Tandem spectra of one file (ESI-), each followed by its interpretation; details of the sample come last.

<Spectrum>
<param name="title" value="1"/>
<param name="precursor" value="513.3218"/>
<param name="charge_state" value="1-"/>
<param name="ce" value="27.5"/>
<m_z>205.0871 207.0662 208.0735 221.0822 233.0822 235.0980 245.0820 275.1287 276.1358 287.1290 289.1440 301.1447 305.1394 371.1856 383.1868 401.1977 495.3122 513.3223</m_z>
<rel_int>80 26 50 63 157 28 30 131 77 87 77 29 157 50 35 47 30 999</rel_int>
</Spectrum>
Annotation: C31H45O6-; most likely C31H46O6 as [M-H]-. No structure assigned.
Peak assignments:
205.0871: C12H13O3-
207.0662: C11H11O4-
208.0735: C11H12O4-•
221.0822: C12H13O4-
233.0822: C13H13O4-
235.0980: C13H15O4-
245.0820: C14H13O4-
275.1287: C16H19O4-
287.1290: C17H19O4-
289.1440: C17H21O4-
301.1447: C18H21O4-
305.1394: C17H21O5-
371.1856: C22H27O5- (loss of C9H18O)
383.1868: C23H27O5- (loss of C8H18O)
401.1977: C23H29O6- (loss of C8H16)
495.3122: C31H43O5- (loss of H2O)
513.3223: C31H45O6- (precursor)
Possible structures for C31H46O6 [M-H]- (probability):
0.13 CCC(C)C(=O)C1=C(O)C(C2C=C(C(C)C)CCC2(C)O)=C(O)C(CC=C(C)C)(CC=C(C)CO)C1=O (in silico)
0.06 CC(C)=CCC1(CC=C(C)C)C(=O)C2(CC3C(CCC3(C)O)C(C)(O)C2)C(=O)C(C(=O)CC(C)C)=C1O
0.05 CCC(C)C(=O)C1=C(O)C2(CC3C(CCC3(C)O)C(C)(O)C2)C(=O)C(CC=C(C)C)(CC=C(C)C)C1=O
0.76 none of these

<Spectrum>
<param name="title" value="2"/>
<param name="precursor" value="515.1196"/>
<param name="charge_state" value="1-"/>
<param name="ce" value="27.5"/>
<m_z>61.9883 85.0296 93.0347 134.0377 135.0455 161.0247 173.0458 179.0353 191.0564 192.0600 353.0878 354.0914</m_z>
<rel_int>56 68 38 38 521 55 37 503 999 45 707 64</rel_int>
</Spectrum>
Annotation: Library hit: Isochlorogenic acid A; C25H24O12; [M-H]-; O=C(C=Cc1ccc(O)c(O)c1)OC1CC(O)(C(=O)O)CC(OC(=O)C=Cc2ccc(O)c(O)c2)C1O. The spectrum does not separate it from Cynarin (O=C(C=Cc1ccc(O)c(O)c1)OC1CC(OC(=O)C=Cc2ccc(O)c(O)c2)(C(=O)O)CC(O)C1O).
Peak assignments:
85.0296: C4H5O2-
93.0347: C6H5O-
135.0455: C8H7O2-
161.0247: C9H5O3-
173.0458: C7H9O5-
179.0353: C9H7O4-
191.0564: C7H11O6-
353.0878: C16H17O9- (loss of C9H6O3)

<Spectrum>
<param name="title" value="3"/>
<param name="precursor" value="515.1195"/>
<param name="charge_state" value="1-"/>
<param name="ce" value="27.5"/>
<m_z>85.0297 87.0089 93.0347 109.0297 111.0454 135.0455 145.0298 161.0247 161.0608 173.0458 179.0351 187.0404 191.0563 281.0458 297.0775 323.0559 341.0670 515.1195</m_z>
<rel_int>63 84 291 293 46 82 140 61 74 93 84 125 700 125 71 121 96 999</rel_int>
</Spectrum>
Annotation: C25H23O12-; most likely C25H24O12 as [M-H]-. No structure assigned.
Peak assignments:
85.0297: C4H5O2-
87.0089: C3H3O3-
93.0347: C6H5O-
109.0297: C6H5O2-
111.0454: C6H7O2-
135.0455: C8H7O2-
145.0298: C9H5O2-
161.0247: C9H5O3-
161.0608: C10H9O2-
173.0458: C7H9O5-
179.0351: C9H7O4-
187.0404: C11H7O3-
191.0563: C7H11O6-
281.0458: C16H9O5-
297.0775: C17H13O5-
323.0559: C18H11O6- (loss of C7H12O6)
341.0670: C18H13O7- (loss of C7H10O5)
515.1195: C25H23O12- (precursor)

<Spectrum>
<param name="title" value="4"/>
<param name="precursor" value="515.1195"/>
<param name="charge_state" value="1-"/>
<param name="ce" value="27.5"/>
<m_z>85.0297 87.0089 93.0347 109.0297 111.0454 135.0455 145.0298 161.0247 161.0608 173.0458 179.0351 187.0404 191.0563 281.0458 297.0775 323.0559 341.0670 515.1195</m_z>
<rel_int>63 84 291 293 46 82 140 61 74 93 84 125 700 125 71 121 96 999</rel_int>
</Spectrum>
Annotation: C25H23O12-; most likely C25H24O12 as [M-H]-. No structure assigned.
Peak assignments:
85.0297: C4H5O2-
87.0089: C3H3O3-
93.0347: C6H5O-
109.0297: C6H5O2-
111.0454: C6H7O2-
135.0455: C8H7O2-
145.0298: C9H5O2-
161.0247: C9H5O3-
161.0608: C10H9O2-
173.0458: C7H9O5-
179.0351: C9H7O4-
187.0404: C11H7O3-
191.0563: C7H11O6-
281.0458: C16H9O5-
297.0775: C17H13O5-
323.0559: C18H11O6- (loss of C7H12O6)
341.0670: C18H13O7- (loss of C7H10O5)
515.1195: C25H23O12- (precursor)

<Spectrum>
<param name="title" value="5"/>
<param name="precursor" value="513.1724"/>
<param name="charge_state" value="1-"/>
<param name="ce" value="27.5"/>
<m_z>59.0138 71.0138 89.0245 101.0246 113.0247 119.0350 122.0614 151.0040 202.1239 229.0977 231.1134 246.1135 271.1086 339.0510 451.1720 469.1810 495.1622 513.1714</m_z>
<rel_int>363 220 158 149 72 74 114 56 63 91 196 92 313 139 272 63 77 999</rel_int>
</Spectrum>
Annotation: C22H29N2O12-; most likely C22H30N2O12 as [M-H]-. No structure assigned.
Peak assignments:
59.0138: C2H3O2-
71.0138: C3H3O2-
89.0245: C3H5O3-
101.0246: C4H5O3-
113.0247: C5H5O3-
119.0350: C4H7O4-
122.0614: C7H8NO-
202.1239: C13H16NO-
229.0977: C13H13N2O2-
231.1134: C13H15N2O2-
246.1135: C14H16NO3-
271.1086: C15H15N2O3-
451.1720: C21H27N2O9- (loss of CH2O3)
495.1622: C22H27N2O11- (loss of H2O)
513.1714: C22H29N2O12- (precursor)

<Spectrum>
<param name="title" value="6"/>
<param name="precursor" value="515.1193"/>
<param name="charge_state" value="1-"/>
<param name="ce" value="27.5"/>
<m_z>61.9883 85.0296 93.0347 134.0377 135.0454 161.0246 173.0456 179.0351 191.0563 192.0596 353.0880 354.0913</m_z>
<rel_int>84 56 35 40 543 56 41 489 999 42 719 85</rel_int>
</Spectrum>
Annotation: [M-H]-, C25H24O12, Oc1cc(C=CC(=O)OC2CC(O)(C(=O)O)CC(OC(=O)C=Cc3ccc(O)c(O)c3)C2O)ccc1O, Isochlorogenic acid A [level 2] Alternative with the same formula: Cynarin (O=C(C=Cc1ccc(O)c(O)c1)OC1CC(OC(=O)C=Cc2ccc(O)c(O)c2)(C(=O)O)CC(O)C1O).
Peak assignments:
85.0296: C4H5O2-
93.0347: C6H5O-
135.0454: C8H7O2-
161.0246: C9H5O3-
173.0456: C7H9O5-
179.0351: C9H7O4-
191.0563: C7H11O6-
353.0880: C16H17O9- (loss of C9H6O3)

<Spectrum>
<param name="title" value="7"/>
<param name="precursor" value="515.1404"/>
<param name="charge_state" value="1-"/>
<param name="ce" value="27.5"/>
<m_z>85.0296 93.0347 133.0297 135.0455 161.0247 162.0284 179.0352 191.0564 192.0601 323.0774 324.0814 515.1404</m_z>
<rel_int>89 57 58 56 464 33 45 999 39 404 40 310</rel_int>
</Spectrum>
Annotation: The ion is C22H27O14-.
Peak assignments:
85.0296: C4H5O2-
93.0347: C6H5O-
133.0297: C8H5O2-
135.0455: C8H7O2-
161.0247: C9H5O3-
179.0352: C9H7O4-
191.0564: C7H11O6-
323.0774: C15H15O8- (loss of C7H12O6)
515.1404: C22H27O14- (precursor)

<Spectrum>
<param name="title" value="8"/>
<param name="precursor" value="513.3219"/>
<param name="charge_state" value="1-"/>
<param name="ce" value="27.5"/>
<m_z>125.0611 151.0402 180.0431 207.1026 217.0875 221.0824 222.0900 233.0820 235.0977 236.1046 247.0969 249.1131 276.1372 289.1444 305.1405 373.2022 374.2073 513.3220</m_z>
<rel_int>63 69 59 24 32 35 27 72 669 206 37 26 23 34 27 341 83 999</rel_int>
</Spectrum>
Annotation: C31H45O6-; most likely C31H46O6 as [M-H]-. No structure assigned.
Peak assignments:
125.0611: C7H9O2-
151.0402: C8H7O3-
217.0875: C13H13O3-
221.0824: C12H13O4-
233.0820: C13H13O4-
235.0977: C13H15O4-
247.0969: C14H15O4-
289.1444: C17H21O4-
305.1405: C17H21O5-
373.2022: C22H29O5- (loss of C9H16O)
513.3220: C31H45O6- (precursor)

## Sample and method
Source given for the study: Hypericum longistylum
MS platform: Q Exactive
Study: Reference metabolome of Hypericum longistylum, several tissues, redundant spectra removed
